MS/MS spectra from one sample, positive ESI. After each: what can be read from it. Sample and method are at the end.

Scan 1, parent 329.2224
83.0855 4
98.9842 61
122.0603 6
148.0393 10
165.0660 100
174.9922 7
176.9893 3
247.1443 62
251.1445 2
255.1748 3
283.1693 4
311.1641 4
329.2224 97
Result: C20H29N2O2+; most likely C20H28N2O2 as [M+H]+. No structure assigned. Likely class: Benzene and substituted derivatives. (p = 0.97). Eluted at 9.5 min.
Fragment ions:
- m/z 122.0603 C7H8NO+
- m/z 148.0393 C8H6NO2+
- m/z 165.0660 C8H9N2O2+
- m/z 247.1443 C14H19N2O2+ loss of C6H10
- m/z 329.2224 precursor
Structure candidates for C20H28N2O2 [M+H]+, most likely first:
- 4-N,4-N-dicyclohexylbenzene-1,4-dicarboxamide, NC(=O)c1ccc(C(=O)N(C2CCCCC2)C2CCCCC2)cc1, p=0.20
- 3-N,3-N-dicyclohexylbenzene-1,3-dicarboxamide, NC(=O)c1cccc(C(=O)N(C2CCCCC2)C2CCCCC2)c1, p=0.06
- 1-N,4-N-dicyclohexylbenzene-1,4-dicarboxamide, O=C(NC1CCCCC1)c1ccc(C(=O)NC2CCCCC2)cc1, p=0.03
- something else, p=0.71

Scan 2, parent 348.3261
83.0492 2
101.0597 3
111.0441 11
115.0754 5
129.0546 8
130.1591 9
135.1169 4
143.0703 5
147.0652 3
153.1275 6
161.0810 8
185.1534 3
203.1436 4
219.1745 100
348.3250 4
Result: Ion formula C23H42NO+; adduct and structure open. Likely class: Benzene and substituted derivatives. (p = 0.91). Eluted at 9.7 min.
Fragment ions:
- m/z 130.1591 C8H20N+
- m/z 153.1275 C10H17O+
- m/z 219.1745 C15H23O+
- m/z 348.3250 precursor

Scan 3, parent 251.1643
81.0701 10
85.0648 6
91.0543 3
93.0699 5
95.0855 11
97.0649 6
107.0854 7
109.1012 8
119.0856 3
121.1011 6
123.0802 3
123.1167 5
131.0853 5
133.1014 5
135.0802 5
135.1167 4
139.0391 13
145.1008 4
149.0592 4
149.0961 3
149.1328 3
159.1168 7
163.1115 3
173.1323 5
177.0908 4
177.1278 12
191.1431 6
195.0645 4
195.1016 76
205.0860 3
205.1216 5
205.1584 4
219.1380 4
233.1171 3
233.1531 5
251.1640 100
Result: Level 3: related to the [M+H]+ ion of alpha-Cyperone, C=C(C)C1C=C2C(C)C(=O)CCC2(C)CC1, with +O2 (+31.9898 Da). Ion C15H23O3+, neutral C15H22O3. The formula is firmer than the structure. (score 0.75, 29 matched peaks). Eluted at 9.8 min.
Fragment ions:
- m/z 81.0701 C6H9+
- m/z 91.0543 C7H7+
- m/z 93.0699 C7H9+
- m/z 95.0855 C7H11+
- m/z 97.0649 C6H9O+
- m/z 107.0854 C8H11+
- m/z 109.1012 C8H13+
- m/z 119.0856 C9H11+
- m/z 121.1011 C9H13+
- m/z 123.0802 C8H11O+
- m/z 123.1167 C9H15+
- m/z 131.0853 C10H11+
- m/z 133.1014 C10H13+
- m/z 135.0802 C9H11O+
- m/z 135.1167 C10H15+
- m/z 145.1008 C11H13+
- m/z 149.0592 C9H9O2+
- m/z 149.0961 C10H13O+
- m/z 149.1328 C11H17+
- m/z 159.1168 C12H15+ loss of C3H8O3
- m/z 163.1115 C11H15O+ loss of C4H8O2
- m/z 173.1323 C13H17+ loss of C2H6O3
- m/z 177.0908 C11H13O2+ loss of C4H10O
- m/z 177.1278 C12H17O+ loss of C3H6O2
- m/z 191.1431 C13H19O+ loss of C2H4O2
- m/z 195.1016 C11H15O3+ loss of C4H8
- m/z 205.1216 C13H17O2+ loss of C2H6O
- m/z 233.1531 C15H21O2+ loss of H2O
- m/z 251.1640 precursor

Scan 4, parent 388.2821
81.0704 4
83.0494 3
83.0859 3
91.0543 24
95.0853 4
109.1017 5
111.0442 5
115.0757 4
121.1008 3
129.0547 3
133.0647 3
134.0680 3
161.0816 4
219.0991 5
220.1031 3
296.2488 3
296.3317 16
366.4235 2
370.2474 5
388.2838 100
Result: Ion formula C22H39NNaO3+; adduct and structure open. Another ion of the same compound would help confirm this. (p = 0.98). Eluted at 10.6 min.
Fragment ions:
- m/z 81.0704 C6H9+
- m/z 83.0494 C5H7O+
- m/z 83.0859 C6H11+
- m/z 91.0543 C7H7+
- m/z 95.0853 C7H11+
- m/z 109.1017 C8H13+
- m/z 111.0442 C6H7O2+
- m/z 115.0757 C6H11O2+
- m/z 121.1008 C9H13+
- m/z 129.0547 C6H9O3+
- m/z 133.0647 C9H9O+
- m/z 219.0991 C11H16NaO3+
- m/z 388.2838 precursor

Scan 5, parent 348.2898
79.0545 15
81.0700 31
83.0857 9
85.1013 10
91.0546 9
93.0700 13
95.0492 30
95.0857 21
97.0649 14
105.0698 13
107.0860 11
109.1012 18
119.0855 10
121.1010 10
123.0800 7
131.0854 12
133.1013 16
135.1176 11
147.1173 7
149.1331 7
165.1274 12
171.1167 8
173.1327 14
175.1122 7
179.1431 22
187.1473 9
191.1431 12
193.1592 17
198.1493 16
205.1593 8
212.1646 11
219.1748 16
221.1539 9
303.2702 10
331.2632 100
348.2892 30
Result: Ion formula C22H38NO2+; adduct and structure open. (p = 0.99). Eluted at 11.1 min.
Fragment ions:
- m/z 79.0545 C6H7+
- m/z 81.0700 C6H9+
- m/z 83.0857 C6H11+
- m/z 85.1013 C6H13+
- m/z 91.0546 C7H7+
- m/z 93.0700 C7H9+
- m/z 95.0492 C6H7O+
- m/z 95.0857 C7H11+
- m/z 97.0649 C6H9O+
- m/z 105.0698 C8H9+
- m/z 107.0860 C8H11+
- m/z 109.1012 C8H13+
- m/z 119.0855 C9H11+
- m/z 121.1010 C9H13+
- m/z 123.0800 C8H11O+
- m/z 131.0854 C10H11+
- m/z 133.1013 C10H13+
- m/z 135.1176 C10H15+
- m/z 147.1173 C11H15+
- m/z 149.1331 C11H17+
- m/z 165.1274 C11H17O+
- m/z 171.1167 C13H15+
- m/z 173.1327 C13H17+
- m/z 175.1122 C12H15O+
- m/z 179.1431 C12H19O+
- m/z 187.1473 C14H19+
- m/z 191.1431 C13H19O+
- m/z 193.1592 C13H21O+
- m/z 198.1493 C11H20NO2+
- m/z 205.1593 C14H21O+
- m/z 212.1646 C12H22NO2+
- m/z 219.1748 C15H23O+
- m/z 221.1539 C14H21O2+
- m/z 331.2632 C22H35O2+ loss of NH3
- m/z 348.2892 precursor

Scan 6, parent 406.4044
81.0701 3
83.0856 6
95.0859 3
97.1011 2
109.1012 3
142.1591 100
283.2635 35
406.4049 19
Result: Ion formula C27H52NO+; adduct and structure open. Likely class: Fatty Acyls. (p = 1.00). Eluted at 11.4 min.
Fragment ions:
- m/z 83.0856 C6H11+
- m/z 142.1591 C9H20N+
- m/z 406.4049 precursor

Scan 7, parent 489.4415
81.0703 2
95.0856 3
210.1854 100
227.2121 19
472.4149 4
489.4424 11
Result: C31H57N2O2+; most likely C31H56N2O2 as [M+H]+. No structure assigned. (p = 0.71). Eluted at 11.7 min.
Fragment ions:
- m/z 210.1854 C13H24NO+
- m/z 227.2121 C13H27N2O+
- m/z 472.4149 C31H54NO2+ loss of NH3
- m/z 489.4424 precursor

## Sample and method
Source given for the study: environmental samples
MS platform: Q Exactive
Sample: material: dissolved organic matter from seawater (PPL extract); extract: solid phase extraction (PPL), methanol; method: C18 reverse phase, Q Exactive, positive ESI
Project: Lab ETNP 2017 and 2018
Tags: DOM, marine metabolomes
